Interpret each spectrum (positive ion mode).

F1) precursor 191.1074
55.0184 : 59 [C3H3O+]
67.0546 : 118 [C5H7+]
79.0545 : 105 [C6H7+]
81.0701 : 96 [C6H9+]
91.0544 : 144 [C7H7+]
93.0701 : 210 [C7H9+ (C5H6O2 lost)]
97.0650 : 74 [C6H9O+ (C6H6O lost)]
105.0702 : 99 [C8H9+ (C4H6O2 lost)]
107.0494 : 52 [C7H7O+ (C5H8O lost)]
107.0858 : 210 [C8H11+ (C4H4O2 lost)]
111.0444 : 46 [C6H7O2+ (C6H8 lost)]
117.0703 : 90 [C9H9+ (C3H6O2 lost)]
119.0860 : 159 [C9H11+ (C3H4O2 lost)]
121.0652 : 59 [C8H9O+ (C4H6O lost)]
121.1016 : 230
128.0198 : 113
129.0704 : 88 [C10H9+ (C2H6O2 lost)]
131.0861 : 314 [C10H11+ (C2H4O2 lost)]
133.1018 : 79
135.1174 : 226 [C10H15+ (C2O2 lost)]
145.0654 : 46 [C10H9O+ (C2H6O lost)]
145.1017 : 467 [C11H13+ (CH2O2 lost)]
146.0605 : 666
146.1050 : 61
147.0639 : 41
147.0810 : 41 [C10H11O+ (C2H4O lost)]
147.1173 : 179 [C11H15+ (CO2 lost)]
149.0965 : 152 [C10H13O+ (C2H2O lost)]
155.0859 : 94 [C12H11+ (2 H2O lost)]
163.1120 : 999 [C11H15O+ (CO lost)]
164.1154 : 124
173.0967 : 425 [C12H13O+ (H2O lost)]
174.0556 : 40
174.1000 : 50
181.1228 : 69
191.1074 : 922 [C12H15O2+ precursor]
Interpretation: The ion is C12H15O2+. (p = 0.99). tR 178 s.

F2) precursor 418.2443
69.0703 : 78 [C5H9+]
70.0655 : 108
81.0702 : 139 [C6H9+]
86.0967 : 216
93.0701 : 128 [C7H9+]
95.0857 : 140 [C7H11+]
97.0651 : 76 [C6H9O+]
105.0702 : 94 [C8H9+]
107.0858 : 339 [C8H11+]
109.0652 : 84 [C7H9O+]
109.1015 : 120 [C8H13+]
111.0808 : 88 [C7H11O+]
119.0861 : 106 [C9H11+]
120.0813 : 97
121.1016 : 118
123.0809 : 121 [C8H11O+]
125.0966 : 97 [C8H13O+]
131.0861 : 80 [C10H11+]
133.1018 : 117
135.0811 : 113 [C9H11O+]
137.0968 : 82 [C9H13O+]
139.0759 : 81 [C8H11O2+]
149.0965 : 162 [C10H13O+]
151.0757 : 106 [C9H11O2+]
153.0914 : 120 [C9H13O2+]
167.1071 : 999 [C10H15O2+]
168.1104 : 129
277.1187 : 118
294.1366 : 379
295.1407 : 95
301.1803 : 125 [C19H25O3+]
319.1908 : 174 [C19H27O4+ (CH9NO4 lost)]
337.2014 : 142 [C19H29O5+ (CH7NO3 lost)]
347.1859 : 188 [C20H27O5+ (H9NO3 lost)]
365.1963 : 341 [C20H29O6+ (2 H2O + NH3 lost)]
366.2005 : 77
Interpretation: The ion is C20H36NO8+. (p = 0.99). tR 185 s.

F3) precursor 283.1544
67.0547 : 271 [C5H7+]
69.0703 : 133 [C5H9+]
79.0546 : 151 [C6H7+]
81.0702 : 345 [C6H9+]
93.0701 : 208 [C7H9+]
95.0858 : 307 [C7H11+]
105.0703 : 179 [C8H9+]
107.0495 : 708 [C7H7O+]
107.0859 : 345 [C8H11+]
109.0652 : 121 [C7H9O+]
109.1016 : 233 [C8H13+]
111.0445 : 277 [C6H7O2+]
113.0601 : 137 [C6H9O2+]
119.0861 : 182 [C9H11+]
121.0653 : 120 [C8H9O+]
121.1017 : 284
123.1173 : 128 [C9H15+]
131.0862 : 198 [C10H11+]
133.0654 : 256 [C9H9O+]
133.1018 : 170
135.1174 : 125 [C10H15+]
145.1017 : 228 [C11H13+]
147.0811 : 182 [C10H11O+]
147.1174 : 133 [C11H15+]
149.0966 : 135 [C10H13O+]
159.0808 : 151
159.1172 : 220 [C12H15+]
183.1177 : 146 [C14H15+]
201.1284 : 220 [C14H17O+ (CH6O4 lost)]
219.1384 : 999 [C14H19O2+ (CH2O2 + H2O lost)]
220.1419 : 154
237.1492 : 384 [C14H21O3+ (CH2O2 lost)]
239.1801 : 123
247.1697 : 185
265.1442 : 257 [C15H21O4+ (H2O lost)]
265.1801 : 134
Interpretation: Likely formula C15H22O5 ([M+H]+, ion C15H23O5+). (p = 0.86). tR 188 s.

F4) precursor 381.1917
81.0702 : 263 [C6H9+]
86.0966 : 201
93.0701 : 221 [C7H9+]
95.0857 : 254 [C7H11+]
105.0701 : 189 [C8H9+]
107.0858 : 416 [C8H11+]
109.0652 : 176 [C7H9O+]
109.1016 : 215 [C8H13+]
119.0860 : 260 [C9H11+]
121.0652 : 177 [C8H9O+]
121.1016 : 205
131.0862 : 169 [C10H11+]
133.1018 : 194
135.0810 : 222 [C9H11O+]
145.1017 : 178 [C11H13+]
149.0966 : 191 [C10H13O+]
159.1172 : 226 [C12H15+]
167.1070 : 454 [C10H15O2+]
175.1124 : 226 [C12H15O+]
241.1591 : 458 [C17H21O+]
255.1750 : 182 [C18H23O+]
265.1588 : 172 [C19H21O+]
271.1698 : 226 [C18H23O2+]
283.1698 : 454 [C19H23O2+ (CH6O5 lost)]
291.0771 : 207
299.1647 : 349 [C19H23O3+ (CH6O4 lost)]
301.1804 : 782 [C19H25O3+ (CH4O4 lost)]
317.1753 : 379 [C19H25O4+ (CH2O2 + H2O lost)]
319.1910 : 243 [C19H27O4+ (CH2O3 lost)]
329.1753 : 336
345.1704 : 395 [C20H25O5+ (2 H2O lost)]
347.1860 : 648
363.1808 : 999 [C20H27O6+ (H2O lost)]
364.1841 : 244
365.1965 : 280
381.1900 : 315 [C20H29O7+ precursor]
Interpretation: Level 4: C20H29O7+. tR 188 s.

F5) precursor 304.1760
57.0340 : 50 [C3H5O+]
67.0547 : 63 [C5H7+]
69.0703 : 56 [C5H9+]
81.0702 : 227 [C6H9+]
86.0966 : 51
93.0701 : 223 [C7H9+]
95.0493 : 58 [C6H7O+]
95.0857 : 144 [C7H11+]
105.0702 : 57 [C8H9+]
107.0858 : 78 [C8H11+]
109.1015 : 126 [C8H13+]
119.0860 : 60 [C9H11+]
121.1016 : 160
123.1173 : 999 [C9H15+]
124.1207 : 110
133.1017 : 76
135.1173 : 48 [C10H15+]
137.0967 : 47 [C9H13O+]
147.1173 : 66 [C11H15+]
149.0965 : 77 [C10H13O+]
151.1122 : 192 [C10H15O+]
157.0862 : 185 [C8H13O3+]
159.1171 : 66 [C12H15+]
167.1071 : 97 [C10H15O2+]
169.1227 : 93 [C10H17O2+]
180.1024 : 109
187.1336 : 189 [C10H19O3+]
195.1025 : 241 [C11H15O3+]
205.1230 : 64 [C13H17O2+ (CH9NO4 lost)]
213.1127 : 61 [C11H17O4+ (C3H9NO2 lost)]
225.1489 : 281 [C13H21O3+ (CH5NO3 lost)]
241.1954 : 97
251.1282 : 190 [C14H19O4+ (2 H2O + NH3 lost)]
259.2061 : 110
269.1389 : 162 [C14H21O5+ (H2O + NH3 lost)]
287.2010 : 86
Interpretation: Likely formula C14H22O6 ([M+NH4]+, ion C14H26NO6+). (p = 0.96). tR 187 s.

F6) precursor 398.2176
72.0812 : 97
81.0702 : 122 [C6H9+]
86.0967 : 180
93.0701 : 107 [C7H9+]
95.0857 : 91 [C7H11+]
107.0858 : 207 [C8H11+]
109.1015 : 86 [C8H13+]
119.0860 : 102 [C9H11+]
121.1016 : 101
133.1017 : 96
135.0810 : 93 [C9H11O+]
145.1017 : 94 [C11H13+]
149.0966 : 81 [C10H13O+]
151.0758 : 97 [C9H11O2+]
159.1171 : 122 [C12H15+]
167.1071 : 352 [C10H15O2+]
173.1331 : 97 [C13H17+]
191.1074 : 89 [C12H15O2+]
253.1589 : 91 [C18H21O+]
255.1748 : 108 [C18H23O+]
271.1696 : 175 [C18H23O2+]
273.1856 : 88 [C18H25O2+]
283.1697 : 116 [C19H23O2+]
289.1804 : 136 [C18H25O3+]
299.1646 : 277 [C19H23O3+ (CH9NO4 lost)]
301.1802 : 249 [C19H25O3+ (CH7NO4 lost)]
317.1753 : 286 [C19H25O4+ (CH7NO3 lost)]
319.1909 : 128 [C19H27O4+ (CH5NO3 lost)]
329.1747 : 81
335.1856 : 141 [C19H27O5+ (CH5NO2 lost)]
345.1702 : 227 [C20H25O5+ (2 H2O + NH3 lost)]
347.1860 : 168
363.1808 : 999 [C20H27O6+ (H2O + NH3 lost)]
364.1841 : 225
365.1972 : 148
381.1914 : 241 [C20H29O7+ (NH3 lost)]
Interpretation: The ion is C20H32NO7+. (p = 0.97). tR 186 s.

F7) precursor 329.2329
67.0547 : 158 [C5H7+]
69.0703 : 144 [C5H9+]
79.0545 : 139 [C6H7+]
81.0701 : 317 [C6H9+]
83.0494 : 106 [C5H7O+]
83.0857 : 103 [C6H11+]
91.0544 : 120 [C7H7+]
93.0701 : 268 [C7H9+]
95.0857 : 354 [C7H11+]
97.0650 : 135 [C6H9O+]
99.0806 : 109 [C6H11O+]
105.0702 : 153 [C8H9+]
107.0858 : 458 [C8H11+]
109.1015 : 210 [C8H13+]
119.0860 : 178 [C9H11+]
121.1016 : 245
123.0808 : 107 [C8H11O+]
125.0966 : 999 [C8H13O+]
131.0861 : 157 [C10H11+]
133.1017 : 173
135.1174 : 125 [C10H15+]
145.1017 : 153 [C11H13+]
147.0810 : 715 [C10H11O+]
147.1174 : 135 [C11H15+]
149.0965 : 147 [C10H13O+]
149.1329 : 136 [C11H17+]
159.1171 : 115 [C12H15+]
161.0963 : 188 [C11H13O+]
173.0966 : 104 [C12H13O+]
231.1384 : 148 [C15H19O2+ (C3H14O3 lost)]
267.1747 : 296
275.2010 : 285 [C18H27O2+ (3 H2O lost)]
285.1854 : 170
293.2116 : 263 [C18H29O3+ (2 H2O lost)]
295.1545 : 277
313.1802 : 159
Interpretation: The ion is C18H33O5+. (p = 0.99). tR 182 s.

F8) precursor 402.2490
71.0495 : 184 [C4H7O+]
81.0702 : 493 [C6H9+]
86.0966 : 365
93.0701 : 327 [C7H9+]
95.0493 : 217 [C6H7O+]
95.0857 : 460 [C7H11+]
105.0702 : 284 [C8H9+]
107.0858 : 658 [C8H11+]
109.0652 : 225 [C7H9O+]
109.1015 : 362 [C8H13+]
119.0860 : 327 [C9H11+]
121.1016 : 358
123.0808 : 252 [C8H11O+]
123.1173 : 219 [C9H15+]
125.0966 : 269 [C8H13O+]
133.1018 : 350
135.0810 : 262 [C9H11O+]
137.0968 : 256 [C9H13O+]
145.1017 : 239 [C11H13+]
147.0810 : 214 [C10H11O+]
147.1174 : 194 [C11H15+]
149.0966 : 298 [C10H13O+]
151.0758 : 315 [C9H11O2+]
151.1122 : 253 [C10H15O+]
153.0914 : 283 [C9H13O2+]
159.1171 : 220 [C12H15+]
165.0914 : 232 [C10H13O2+]
167.1070 : 835 [C10H15O2+]
285.1855 : 440 [C19H25O2+]
303.1962 : 554 [C19H27O3+ (CH9NO4 lost)]
321.1703 : 219 [C18H25O5+ (C2H11NO2 lost)]
321.2070 : 261 [C19H29O4+ (CH7NO3 lost)]
331.1910 : 615 [C20H27O4+ (H9NO3 lost)]
349.2014 : 541 [C20H29O5+ (2 H2O + NH3 lost)]
367.2122 : 999 [C20H31O6+ (H2O + NH3 lost)]
368.2155 : 231
Interpretation: The ion is C20H36NO7+. (p = 0.94). tR 187 s.

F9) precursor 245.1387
55.0183 : 42 [C3H3O+]
67.0547 : 205 [C5H7+]
79.0545 : 55 [C6H7+]
81.0701 : 108 [C6H9+]
83.0494 : 158 [C5H7O+]
86.0966 : 75
91.0543 : 47 [C7H7+]
93.0700 : 104 [C7H9+]
95.0857 : 60 [C7H11+]
97.0650 : 65 [C6H9O+]
99.0443 : 45 [C5H7O2+]
105.0702 : 46 [C8H9+]
107.0858 : 90 [C8H11+]
109.1015 : 244 [C8H13+]
111.0444 : 900 [C6H7O2+]
111.0808 : 205 [C7H11O+]
112.0477 : 56
119.0860 : 86 [C9H11+]
121.1016 : 174
131.0861 : 91 [C10H11+]
135.1174 : 213 [C10H15+]
145.1017 : 201 [C11H13+]
147.1173 : 130 [C11H15+ (CH6O5 lost)]
149.0965 : 86 [C10H13O+ (C2H8O4 lost)]
153.1278 : 360 [C10H17O+ (C2H4O4 lost)]
163.1120 : 826 [C11H15O+ (CH6O4 lost)]
164.1154 : 90
173.0966 : 191 [C12H13O+ (H8O4 lost)]
181.1228 : 999 [C11H17O2+ (CH2O2 + H2O lost)]
182.1264 : 127
191.1074 : 999 [C12H15O2+ (3 H2O lost)]
192.1106 : 120
209.1179 : 201 [C12H17O3+ (2 H2O lost)]
227.1282 : 645 [C12H19O4+ (H2O lost)]
228.1316 : 84
229.1437 : 43
Interpretation: Likely formula C12H20O5 ([M+H]+, ion C12H21O5+). (p = 0.98). tR 178 s.
Structure candidates for C12H20O5 [M+H]+, most likely first: 4-Oxododecanedioic acid, O=C(O)CCCCCCCC(=O)CCC(=O)O 0.18; not listed 0.82

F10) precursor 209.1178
55.0184 : 105 [C3H3O+]
67.0547 : 267 [C5H7+]
79.0545 : 95 [C6H7+]
81.0702 : 171 [C6H9+]
83.0494 : 406 [C5H7O+]
91.0544 : 88 [C7H7+]
93.0701 : 212 [C7H9+]
95.0493 : 47 [C6H7O+]
95.0857 : 57 [C7H11+]
97.0650 : 88 [C6H9O+]
99.0443 : 63 [C5H7O2+]
105.0702 : 53 [C8H9+]
107.0494 : 51 [C7H7O+]
107.0858 : 123 [C8H11+]
109.1015 : 71 [C8H13+]
111.0444 : 999 [C6H7O2+ (C6H10O lost)]
111.0808 : 377 [C7H11O+ (C5H6O2 lost)]
112.0477 : 67
117.0702 : 55 [C9H9+ (C3H8O3 lost)]
119.0860 : 98 [C9H11+ (C3H6O3 lost)]
121.1016 : 164
124.0762 : 99
125.0602 : 77 [C7H9O2+ (C5H8O lost)]
131.0861 : 123 [C10H11+ (C2H6O3 lost)]
135.1174 : 170 [C10H15+ (C2H2O3 lost)]
145.1017 : 229 [C11H13+ (CH2O2 + H2O lost)]
147.1173 : 55 [C11H15+ (CH2O3 lost)]
149.0965 : 140 [C10H13O+ (C2H4O2 lost)]
153.1278 : 123 [C10H17O+ (C2O2 lost)]
163.1120 : 474 [C11H15O+ (CH2O2 lost)]
164.1155 : 65
173.0966 : 124 [C12H13O+ (2 H2O lost)]
181.1228 : 241 [C11H17O2+ (CO lost)]
191.1073 : 371 [C12H15O2+ (H2O lost)]
192.1106 : 51
209.1179 : 253 [C12H17O3+ precursor]
Interpretation: The ion is C12H17O3+. Possibly formed in the source. (p = 1.00) May be an in-source fragment of F9. tR 178 s.

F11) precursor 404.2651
67.0547 : 439 [C5H7+]
69.0703 : 455 [C5H9+]
81.0702 : 999 [C6H9+]
86.0966 : 889
93.0701 : 743 [C7H9+]
95.0493 : 514 [C6H7O+]
95.0857 : 854 [C7H11+]
97.0650 : 469 [C6H9O+]
105.0702 : 553 [C8H9+]
107.0858 : 946 [C8H11+]
109.0652 : 615 [C7H9O+]
109.1016 : 877 [C8H13+]
111.0808 : 467 [C7H11O+]
119.0860 : 697 [C9H11+]
121.0653 : 443 [C8H9O+]
121.1017 : 912
123.0809 : 613 [C8H11O+]
123.1172 : 532 [C9H15+]
125.0966 : 486 [C8H13O+]
133.1018 : 543
135.0811 : 623 [C9H11O+]
135.1175 : 503 [C10H15+]
137.0604 : 454 [C8H9O2+]
137.0967 : 552 [C9H13O+]
139.0760 : 481 [C8H11O2+]
149.0965 : 558 [C10H13O+]
151.0758 : 537 [C9H11O2+]
151.1122 : 526 [C10H15O+]
153.0914 : 541 [C9H13O2+]
165.0915 : 506 [C10H13O2+]
167.0708 : 471 [C9H11O3+]
167.1070 : 719 [C10H15O2+]
169.0863 : 451 [C9H13O3+]
333.2066 : 441 [C20H29O4+ (H9NO3 lost)]
335.2223 : 762
351.2164 : 513 [C20H31O5+ (2 H2O + NH3 lost)]
Interpretation: The ion is C20H38NO7+. (p = 0.99). tR 185 s.

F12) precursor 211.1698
57.0341 : 278 [C3H5O+]
67.0547 : 47 [C5H7+]
69.0703 : 40
71.0495 : 310 [C4H7O+]
79.0545 : 44 [C6H7+]
81.0338 : 35
81.0701 : 247 [C6H9+]
83.0494 : 33
83.0858 : 45 [C6H11+]
85.0650 : 36
91.0544 : 44 [C7H7+]
93.0701 : 193 [C7H9+]
95.0857 : 99 [C7H11+]
97.0650 : 62 [C6H9O+]
105.0702 : 55 [C8H9+]
107.0858 : 262 [C8H11+]
109.1015 : 72 [C8H13+]
119.0860 : 119
121.1016 : 999
122.1049 : 105
123.0809 : 37
123.1172 : 169 [C9H15+ (C4H8O2 lost)]
125.0966 : 367 [C8H13O+ (C5H10O lost)]
133.1018 : 107
135.1174 : 88 [C10H15+ (C3H8O2 lost)]
137.0967 : 56 [C9H13O+ (C4H10O lost)]
137.1331 : 86 [C10H17+ (C3H6O2 lost)]
139.1124 : 251 [C9H15O+ (C4H8O lost)]
147.1174 : 46 [C11H15+ (C2H8O2 lost)]
155.0858 : 37
166.1231 : 47
175.1487 : 190 [C13H19+ (2 H2O lost)]
193.1234 : 38
193.1596 : 201 [C13H21O+ (H2O lost)]
195.0773 : 45
211.1699 : 171 [C13H23O2+ precursor]
Interpretation: Likely formula C13H22O2 ([M+H]+, ion C13H23O2+). (p = 0.87). tR 181 s.

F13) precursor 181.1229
55.0184 : 327 [C3H3O+]
55.0548 : 98 [C4H7+]
57.0704 : 190 [C4H9+]
67.0547 : 387 [C5H7+]
69.0703 : 129 [C5H9+]
72.0811 : 993
72.9375 : 99
79.0545 : 315 [C6H7+]
81.0701 : 335 [C6H9+]
83.0494 : 672 [C5H7O+ (C6H10O lost)]
83.0858 : 108 [C6H11+ (C5H6O2 lost)]
85.0650 : 101 [C5H9O+ (C6H8O lost)]
91.0544 : 165 [C7H7+ (C4H10O2 lost)]
93.0701 : 608 [C7H9+ (C4H8O2 lost)]
95.0493 : 197 [C6H7O+ (C5H10O lost)]
95.0857 : 119 [C7H11+ (C4H6O2 lost)]
97.0650 : 158 [C6H9O+ (C5H8O lost)]
100.0759 : 278
107.0494 : 151 [C7H7O+ (C4H10O lost)]
107.0858 : 307 [C8H11+ (C3H6O2 lost)]
109.1016 : 101 [C8H13+ (C3H4O2 lost)]
111.0808 : 999 [C7H11O+ (C4H6O lost)]
113.9641 : 165
119.0860 : 234 [C9H11+ (C2H6O2 lost)]
121.1016 : 631
123.0445 : 166 [C7H7O2+ (C4H10 lost)]
135.0810 : 114 [C9H11O+ (C2H6O lost)]
135.1174 : 353 [C10H15+ (CH2O2 lost)]
136.0763 : 395
137.0967 : 124 [C9H13O+ (C2H4O lost)]
145.1017 : 256 [C11H13+ (2 H2O lost)]
153.1278 : 222 [C10H17O+ (CO lost)]
156.1385 : 112
163.1120 : 571 [C11H15O+ (H2O lost)]
165.0550 : 125
181.1228 : 852 [C11H17O2+ precursor]
Interpretation: The ion is C11H17O2+. (p = 1.00). tR 179 s.

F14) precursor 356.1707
69.0703 : 34
81.0701 : 80 [C6H9+]
85.0650 : 28
86.0966 : 42
93.0701 : 49 [C7H9+]
95.0493 : 34
95.0857 : 81 [C7H11+]
105.0702 : 32
107.0858 : 139 [C8H11+]
109.0651 : 42 [C7H9O+]
109.1015 : 96 [C8H13+]
111.0808 : 45 [C7H11O+]
119.0860 : 38
121.1016 : 61
123.1172 : 55 [C9H15+]
125.0966 : 54 [C8H13O+]
133.1018 : 35
135.0810 : 122 [C9H11O+]
135.1174 : 37
136.0624 : 28
137.0968 : 33
145.1017 : 30
147.1174 : 29
149.0966 : 32
153.0914 : 999 [C9H13O2+]
154.0947 : 96
165.0914 : 27
229.1227 : 32
247.1332 : 52 [C15H19O3+]
257.1177 : 31
275.1282 : 58 [C16H19O4+ (CH7NO3 lost)]
293.1388 : 609 [C16H21O5+ (CH5NO2 lost)]
294.1421 : 117
321.1339 : 36
339.1443 : 166 [C17H23O7+ (NH3 lost)]
340.1475 : 36
Interpretation: Likely formula C17H22O7 ([M+NH4]+, ion C17H26NO7+). (p = 0.94). tR 183 s.

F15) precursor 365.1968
81.0701 : 268 [C6H9+]
93.0701 : 263 [C7H9+]
95.0857 : 307 [C7H11+]
105.0702 : 234 [C8H9+]
107.0858 : 333 [C8H11+]
109.1015 : 216 [C8H13+]
119.0860 : 260 [C9H11+]
121.1016 : 242
131.0861 : 198 [C10H11+]
133.1018 : 245
145.1017 : 198 [C11H13+]
149.0965 : 200 [C10H13O+]
151.0758 : 202 [C9H11O2+]
159.1171 : 254 [C12H15+]
197.1334 : 231 [C15H17+]
213.1280 : 195 [C15H17O+]
225.1642 : 286 [C17H21+]
227.1434 : 286 [C16H19O+]
241.1591 : 395 [C17H21O+]
243.1748 : 271 [C17H23O+]
245.1540 : 298 [C16H21O2+]
255.1747 : 239 [C18H23O+]
261.1490 : 384 [C16H21O3+]
283.1696 : 592 [C19H23O2+ (CH6O4 lost)]
285.1853 : 382 [C19H25O2+ (CH4O4 lost)]
289.1802 : 583 [C18H25O3+ (C2H4O3 lost)]
291.1595 : 659 [C17H23O4+ (C3H6O2 lost)]
301.1803 : 677 [C19H25O3+ (CH2O2 + H2O lost)]
303.1962 : 200 [C19H27O3+ (CH2O3 lost)]
319.1910 : 194 [C19H27O4+ (CH2O2 lost)]
329.1752 : 736 [C20H25O4+ (2 H2O lost)]
331.1910 : 496
347.1858 : 999 [C20H27O5+ (H2O lost)]
348.1888 : 242
349.2017 : 200
365.1957 : 242 [C20H29O6+ precursor]
Interpretation: Likely formula C20H28O6 ([M+H]+, ion C20H29O6+). (p = 0.82). tR 180 s.

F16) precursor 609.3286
70.0655 : 310 [C4H8N+]
72.0812 : 302 [C4H10N+]
84.0446 : 67 [C4H6NO+]
84.0810 : 96 [C5H10N+]
86.0967 : 744 [C5H12N+]
110.0715 : 86 [C5H8N3+]
120.0813 : 290 [C8H10N+]
126.0225 : 106
126.0919 : 65 [C7H12NO+]
129.1028 : 75 [C6H13N2O+]
136.0764 : 187 [C8H10NO+]
166.0867 : 222 [C9H12NO2+]
180.1024 : 77 [C10H14NO2+]
185.1656 : 102 [C10H21N2O+]
208.0646 : 63
213.1603 : 112 [C11H21N2O2+]
287.1401 : 64 [C16H19N2O3+]
299.1395 : 379 [C17H19N2O3+]
300.1435 : 73
301.1555 : 115 [C17H21N2O3+]
331.1658 : 219 [C18H23N2O4+]
335.2376 : 161 [C24H31O+]
343.1659 : 159 [C19H23N2O4+]
344.1734 : 178 [C19H24N2O4+•]
359.1607 : 999 [C19H23N2O5+]
360.1653 : 384
361.1685 : 66
460.2520 : 127 [C32H32N2O+•]
466.2344 : 917 [C26H32N3O5+]
467.2393 : 415
468.2488 : 182
478.2630 : 180 [C32H34N2O2+•]
484.2450 : 119 [C26H34N3O6+]
485.2521 : 227 [C26H35N3O6+•]
591.3187 : 211 [C33H43N4O6+ (H2O lost)]
592.3215 : 76
Interpretation: Likely formula C33H44N4O7 ([M+H]+, ion C33H45N4O7+). Likely class: Tetrapyrroles and derivatives. (p = 0.93). tR 184 s.

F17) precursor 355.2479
69.0703 : 438 [C5H9+]
81.0702 : 938 [C6H9+]
85.0650 : 447 [C5H9O+]
93.0701 : 624 [C7H9+]
95.0493 : 406 [C6H7O+]
95.0857 : 946 [C7H11+]
97.0651 : 376 [C6H9O+]
99.0807 : 370 [C6H11O+]
105.0702 : 483 [C8H9+]
107.0859 : 929 [C8H11+]
109.0652 : 637 [C7H9O+]
109.1016 : 999 [C8H13+]
111.0808 : 934 [C7H11O+]
114.0666 : 345
119.0860 : 572 [C9H11+]
121.1017 : 819
123.0810 : 363 [C8H11O+]
123.1173 : 553 [C9H15+]
125.0966 : 391 [C8H13O+]
133.1018 : 520
135.0810 : 355 [C9H11O+]
135.1175 : 440 [C10H15+]
137.0968 : 506 [C9H13O+]
145.1017 : 441 [C11H13+]
147.1174 : 350 [C11H15+]
149.0966 : 395 [C10H13O+]
153.0914 : 365 [C9H13O2+]
165.0914 : 377 [C10H13O2+]
213.1282 : 525
229.1592 : 378
257.1542 : 383 [C17H21O2+ (C3H14O3 lost)]
275.1647 : 382 [C17H23O3+ (C3H12O2 lost)]
303.1596 : 407
319.2273 : 343 [C20H31O3+ (2 H2O lost)]
321.1339 : 385
321.1706 : 403
Interpretation: Likely formula C20H34O5 ([M+H]+, ion C20H35O5+). (p = 0.73). tR 177 s.

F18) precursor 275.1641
67.0547 : 183 [C5H7+]
69.0703 : 163
79.0545 : 143 [C6H7+]
81.0702 : 339 [C6H9+]
91.0544 : 168 [C7H7+]
93.0701 : 245 [C7H9+]
95.0858 : 410 [C7H11+]
97.0650 : 138
105.0702 : 250 [C8H9+]
107.0495 : 276 [C7H7O+]
107.0858 : 263 [C8H11+]
109.1016 : 270 [C8H13+]
119.0860 : 329 [C9H11+]
121.1016 : 288
131.0862 : 198 [C10H11+]
133.1018 : 312
135.1174 : 133
145.1018 : 241 [C11H13+]
147.0810 : 411 [C10H11O+]
147.1173 : 303 [C11H15+]
155.0859 : 148 [C12H11+]
157.1015 : 141 [C12H13+]
159.0807 : 132 [C11H11O+]
159.1172 : 217 [C12H15+]
161.1328 : 137 [C12H17+]
169.1015 : 203 [C13H13+]
171.1173 : 475 [C13H15+]
173.0968 : 211 [C12H13O+]
173.1331 : 165 [C13H17+]
185.1333 : 130 [C14H17+ (C3H6O3 lost)]
211.1488 : 705 [C16H19+ (CH2O2 + H2O lost)]
212.1521 : 148
229.1591 : 999 [C16H21O+ (CH2O2 lost)]
230.1624 : 162
257.1539 : 145 [C17H21O2+ (H2O lost)]
275.1646 : 748 [C17H23O3+ precursor]
Interpretation: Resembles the [M+H-H2O]+ spectrum of 7-hydroxy-1,4a-dimethyl-9-oxo-7-propan-2-yl-2,3,4,4b,5,6,10,10a-octahydrophenanthrene-1-carboxylic acid (CC(C)C1(O)C=C2C(=O)CC3C(C)(C(=O)O)CCCC3(C)C2CC1, m/z 317.2111); the precursor differs by -C3H6. That gives C17H23O3+. The formula is firmer than the structure. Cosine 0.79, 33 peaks. tR 187 s.

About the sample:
Organism: Mus musculus
Mass spectrometer: Q-Exactive
Study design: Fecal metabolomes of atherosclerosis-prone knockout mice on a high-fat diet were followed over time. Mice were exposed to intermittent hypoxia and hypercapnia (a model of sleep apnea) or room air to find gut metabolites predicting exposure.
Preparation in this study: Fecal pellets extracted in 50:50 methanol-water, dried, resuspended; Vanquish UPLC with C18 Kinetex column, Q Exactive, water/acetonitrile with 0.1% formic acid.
Material: feces
Dataset: assorted dataset
MassIVE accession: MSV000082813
